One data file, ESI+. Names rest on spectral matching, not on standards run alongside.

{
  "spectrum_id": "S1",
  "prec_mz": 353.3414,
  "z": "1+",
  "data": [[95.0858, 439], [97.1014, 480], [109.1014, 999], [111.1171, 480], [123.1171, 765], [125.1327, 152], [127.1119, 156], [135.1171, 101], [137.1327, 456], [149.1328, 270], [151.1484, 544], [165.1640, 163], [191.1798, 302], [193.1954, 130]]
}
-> C23H45O2+; most likely C23H44O2 as [M+H]+. No structure assigned. Confidence 0.93. RT 24.6 min.

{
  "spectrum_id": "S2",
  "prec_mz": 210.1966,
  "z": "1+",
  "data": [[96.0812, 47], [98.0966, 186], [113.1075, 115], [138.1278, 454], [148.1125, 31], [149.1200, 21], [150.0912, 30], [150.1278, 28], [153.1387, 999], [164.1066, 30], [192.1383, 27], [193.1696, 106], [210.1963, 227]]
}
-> C12H24N3+; most likely C12H23N3 as [M+H]+. No structure assigned. Confidence 0.85. RT 24.8 min.

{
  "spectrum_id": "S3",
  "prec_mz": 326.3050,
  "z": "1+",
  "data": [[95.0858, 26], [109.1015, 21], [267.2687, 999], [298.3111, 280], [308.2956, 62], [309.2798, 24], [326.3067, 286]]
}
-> Fragment formulas: 308.2956 C20H38NO+, 298.3111 C19H40NO+, 267.2687 C18H35O+. C20H40NO2+; most likely C20H39NO2 as [M+H]+. No structure assigned. Confidence 0.74. RT 24.8 min.
Chance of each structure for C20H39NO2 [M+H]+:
  N-(2-oxoethyl)octadecanamide, CCCCCCCCCCCCCCCCCC(=O)NCC=O: 0.20
  not listed: 0.80

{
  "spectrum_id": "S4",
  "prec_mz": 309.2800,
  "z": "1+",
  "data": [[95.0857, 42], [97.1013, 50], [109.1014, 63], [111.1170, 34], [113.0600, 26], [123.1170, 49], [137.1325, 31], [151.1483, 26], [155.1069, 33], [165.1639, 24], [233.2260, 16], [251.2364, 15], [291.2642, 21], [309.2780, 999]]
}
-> Composition C20H37O2+; not identified further. Confidence 0.98. RT 25.1 min.

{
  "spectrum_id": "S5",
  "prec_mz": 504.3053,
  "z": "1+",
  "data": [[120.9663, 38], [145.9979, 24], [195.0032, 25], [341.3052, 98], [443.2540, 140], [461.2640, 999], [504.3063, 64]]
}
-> Fragment formulas: 461.2640 C21H43NaO7P+, 443.2540 C21H41NaO6P+. [M+Na]+ of LPE 18:0, C23H48NO7P; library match, given at the level the spectrum supports. Branching and the place of the chain on the backbone are not determined. RT 25.2 min.

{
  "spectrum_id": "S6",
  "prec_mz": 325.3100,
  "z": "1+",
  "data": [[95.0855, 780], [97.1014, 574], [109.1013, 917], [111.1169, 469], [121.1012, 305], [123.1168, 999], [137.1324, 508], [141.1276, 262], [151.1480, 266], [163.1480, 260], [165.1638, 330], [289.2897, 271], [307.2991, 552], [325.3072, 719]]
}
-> C21H41O2+; most likely C21H40O2 as [M+H]+. No structure assigned. Confidence 0.90. RT 25.2 min.

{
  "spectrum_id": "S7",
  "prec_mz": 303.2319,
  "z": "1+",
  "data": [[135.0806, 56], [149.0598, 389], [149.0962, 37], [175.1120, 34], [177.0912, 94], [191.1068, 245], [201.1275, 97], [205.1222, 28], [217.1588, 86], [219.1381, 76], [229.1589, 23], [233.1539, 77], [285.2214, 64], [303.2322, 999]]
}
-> Assigned ions: 233.1539 C15H21O2+, 217.1588 C15H21O+, 201.1275 C14H17O+, 191.1068 C12H15O2+, 177.0912 C11H13O2+, 149.0598 C9H9O2+. Composition C20H31O2+; not identified further. Confidence 0.99. RT 25.2 min.

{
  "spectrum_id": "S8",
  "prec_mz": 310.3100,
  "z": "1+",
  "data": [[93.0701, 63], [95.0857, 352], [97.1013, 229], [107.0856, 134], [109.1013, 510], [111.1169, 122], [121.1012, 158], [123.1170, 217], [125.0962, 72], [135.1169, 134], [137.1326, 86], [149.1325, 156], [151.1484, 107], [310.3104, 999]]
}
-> Fragment formulas: 109.1013 C8H13+, 97.1013 C7H13+, 95.0857 C7H11+. Tentative composition C20H40NO+. Confidence 0.55. RT 25.4 min.

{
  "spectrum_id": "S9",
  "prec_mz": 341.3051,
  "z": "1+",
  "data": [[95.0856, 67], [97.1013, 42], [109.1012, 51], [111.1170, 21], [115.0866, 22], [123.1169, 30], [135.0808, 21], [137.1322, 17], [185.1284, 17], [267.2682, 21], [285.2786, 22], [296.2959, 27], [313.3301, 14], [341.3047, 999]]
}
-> Peaks explained: 123.1169 C9H15+, 109.1012 C8H13+, 97.1013 C7H13+, 95.0856 C7H11+. Composition C21H41O3+; not identified further. Confidence 0.97. RT 25.4 min.

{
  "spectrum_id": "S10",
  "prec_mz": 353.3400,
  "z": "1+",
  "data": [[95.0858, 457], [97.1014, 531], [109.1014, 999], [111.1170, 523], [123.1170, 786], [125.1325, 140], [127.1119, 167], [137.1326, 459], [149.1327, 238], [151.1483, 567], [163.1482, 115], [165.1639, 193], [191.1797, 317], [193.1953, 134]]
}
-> C23H45O2+; most likely C23H44O2 as [M+H]+. No structure assigned. Confidence 0.93. RT 25.5 min.

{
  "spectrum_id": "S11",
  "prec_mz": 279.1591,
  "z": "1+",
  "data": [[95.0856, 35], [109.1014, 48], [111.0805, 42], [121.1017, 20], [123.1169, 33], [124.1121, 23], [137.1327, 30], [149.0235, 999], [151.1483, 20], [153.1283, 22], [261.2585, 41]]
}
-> Tentative: Dibutyl phthalate (C16H22O4, [M+H]+), CCCCOC(=O)c1ccccc1C(=O)OCCCC, or a close isomer. Compound class: Benzenoids / Benzene and substituted derivatives. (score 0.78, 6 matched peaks). RT 25.5 min.

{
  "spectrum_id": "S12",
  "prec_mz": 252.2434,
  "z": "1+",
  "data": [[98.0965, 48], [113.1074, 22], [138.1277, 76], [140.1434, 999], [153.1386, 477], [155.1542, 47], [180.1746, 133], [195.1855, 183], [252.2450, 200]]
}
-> C15H30N3+; most likely C15H29N3 as [M+H]+. No structure assigned. Confidence 0.98. RT 25.6 min.

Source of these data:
Organism or sample type: Homo sapiens
Acquired on: LTQ Orbitrap Velos
Preparation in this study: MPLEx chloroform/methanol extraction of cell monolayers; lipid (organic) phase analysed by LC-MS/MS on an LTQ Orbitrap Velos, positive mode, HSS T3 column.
Treatment: mock infection
Method: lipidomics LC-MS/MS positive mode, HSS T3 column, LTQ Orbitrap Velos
Material: primary human airway epithelial cells
Time: 24 h
Study: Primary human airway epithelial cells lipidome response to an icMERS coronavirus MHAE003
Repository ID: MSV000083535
